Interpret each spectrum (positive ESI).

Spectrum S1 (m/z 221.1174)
# s (> 30 %)
175.1120 [C12H15O+ loss of CH2O2]; 179.1069 [C11H15O2+ loss of C2H2O]; 221.1177 [precursor]
# m (10–30 %)
81.0706 [C6H9+]; 105.0704 [C8H9+]; 109.1016 [C8H13+]; 119.0859 [C9H11+]; 133.1013 [C10H13+ loss of C3H4O3]; 135.0807 [C9H11O+ loss of C4H6O2]; 137.0961 [C9H13O+ loss of C4H4O2]; 147.1169 [C11H15+ loss of C2H2O3]; 151.1119 [C10H15O+ loss of C3H2O2]; 161.0965 [C11H13O+ loss of C2H4O2]; 203.1072 [C13H15O2+ loss of H2O]
Assignment: Composition C13H17O3+; not identified further. Confidence 1.00. CE 27.5.

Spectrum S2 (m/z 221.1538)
# s (> 30 %)
161.1327 [C12H17+ loss of C2H4O2]; 221.1537 [precursor]
# m (10–30 %)
133.1014 [C10H13+ loss of C4H8O2]; 151.0755 [C9H11O2+ loss of C5H10]
# w (≤ 10 %)
69.0707 [C5H9+]; 85.0291 [C4H5O2+]; 95.0861 [C7H11+]; 105.0704 [C8H9+]; 109.0652 [C7H9O+]; 119.0859 [C9H11+]; 121.1016 [C9H13+]; 123.0807 [C8H11O+ loss of C6H10O]; 165.0915 [C10H13O2+ loss of C4H8]; 179.1432 [C12H19O+ loss of C2H2O]
Assignment: Composition C14H21O2+; not identified further. Confidence 0.99. CE 27.5.

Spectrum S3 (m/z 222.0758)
# s (> 30 %)
222.0761 [precursor]
# m (10–30 %)
177.0785 [C10H11NO2+•]
# w (≤ 10 %)
91.0548 [C7H7+]; 117.0576 [C8H7N+•]; 118.0654 [C8H8N+]; 121.0651 [C8H9O+]; 136.1203; 146.0603 [C9H8NO+ loss of C2H4O3]; 162.0551 [C9H8NO2+ loss of C2H4O2]; 164.0708 [C9H10NO2+ loss of C2H2O2]; 178.0863 [C10H12NO2+ loss of CO2]; 180.0655 [C9H10NO3+ loss of C2H2O]; 204.0656 [C11H10NO3+ loss of H2O]; 209.0680
Assignment: Composition C11H12NO4+; not identified further. Confidence 0.90. CE 27.5.

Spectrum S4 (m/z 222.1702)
# s (> 30 %)
81.0706 [C6H9+]; 151.1120 [C10H15O+ loss of H9NO3]; 169.1227 [C10H17O2+ loss of 2 H2O + NH3]; 187.1331 [C10H19O3+ loss of H2O + NH3]
# m (10–30 %)
69.0707 [C5H9+]; 71.0500 [C4H7O+]; 79.0549 [C6H7+]; 107.0860 [C8H11+]; 109.1015 [C8H13+]; 123.1173 [C9H15+ loss of CH9NO4]; 139.1119 [C9H15O+ loss of CH9NO3]; 157.1223 [C9H17O2+ loss of CH7NO2]
# w (≤ 10 %)
111.1172 [C8H15+]; 121.0650 [C8H9O+]
Assignment: Likely formula C10H20O4 ([M+NH4]+, ion C10H24NO4+). Confidence 0.99. CE 27.5.

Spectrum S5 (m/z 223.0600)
# s (> 30 %)
181.0497 [C9H9O4+ loss of C2H2O]
# m (10–30 %)
121.0288 [C7H5O2+]; 149.0235 [C8H5O3+ loss of C3H6O2]; 163.0391 [C9H7O3+ loss of C2H4O2]; 191.0340 [C10H7O4+ loss of CH4O]
# w (≤ 10 %)
65.0394 [C5H5+]; 93.0341 [C6H5O+]; 135.0443 [C8H7O2+ loss of C3H4O3]; 223.0603 [precursor]
Assignment: Composition C11H11O5+; not identified further. Confidence 1.00. CE 27.5.

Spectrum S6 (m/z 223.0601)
# s (> 30 %)
121.0287 [C7H5O2+]; 181.0496 [C9H9O4+ loss of C2H2O]
# m (10–30 %)
93.0341 [C6H5O+]; 149.0235 [C8H5O3+ loss of C3H6O2]; 163.0390 [C9H7O3+ loss of C2H4O2]; 223.0600 [precursor]
# w (≤ 10 %)
65.0394 [C5H5+]; 191.0340 [C10H7O4+ loss of CH4O]
Assignment: Composition C11H11O5+; not identified further. Confidence 1.00. CE 27.5.

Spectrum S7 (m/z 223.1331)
# s (> 30 %)
81.0342 [C5H5O+]; 91.0548 [C7H7+]; 93.0705 [C7H9+]; 117.0702 [C9H9+]; 121.0651 [C8H9O+]; 135.0806 [C9H11O+ loss of C4H8O2]; 149.0963 [C10H13O+ loss of C3H6O2]; 159.1170 [C12H15+ loss of CH2O2 + H2O]; 163.1119 [C11H15O+ loss of C2H4O2]; 177.1275 [C12H17O+ loss of CH2O2]; 205.1224 [C13H17O2+ loss of H2O]; 223.1329 [precursor]
# m (10–30 %)
131.0858 [C10H11+ loss of C3H8O3]; 177.0914 [C11H13O2+ loss of C2H6O]
Assignment: Composition C13H19O3+; not identified further. Confidence 0.99. CE 27.5.

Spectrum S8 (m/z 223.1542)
# s (> 30 %)
81.0706 [C6H9+]; 169.1227 [C10H17O2+ loss of 3 H2O]
# m (10–30 %)
69.0706 [C5H9+]; 71.0500 [C4H7O+]; 79.0548 [C6H7+]; 107.0861 [C8H11+]; 109.1017 [C8H13+]; 123.1171 [C9H15+]; 139.1121 [C9H15O+ loss of CH8O4]; 151.1120 [C10H15O+ loss of H8O4]; 187.1330 [C10H19O3+ loss of 2 H2O]
# w (≤ 10 %)
67.0550 [C5H7+]; 83.0498 [C5H7O+]; 157.1222 [C9H17O2+ loss of CH6O3]
Assignment: Likely formula C10H22O5 ([M+H]+, ion C10H23O5+). Confidence 0.99. CE 27.5.
Possible structures for C10H22O5 [M+H]+ (probability): 3,7-dimethyloctane-1,2,3,7,8-pentol, CC(O)(CO)CCCC(C)(O)C(O)CO: 0.05 | 7,7-bis(hydroxymethyl)octane-1,4,8-triol, OCCCC(O)CCC(CO)(CO)CO: 0.05 | something else: 0.90

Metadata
Species named by the depositors: Osmanthus fragrans
MS platform: Q Exactive
Dataset: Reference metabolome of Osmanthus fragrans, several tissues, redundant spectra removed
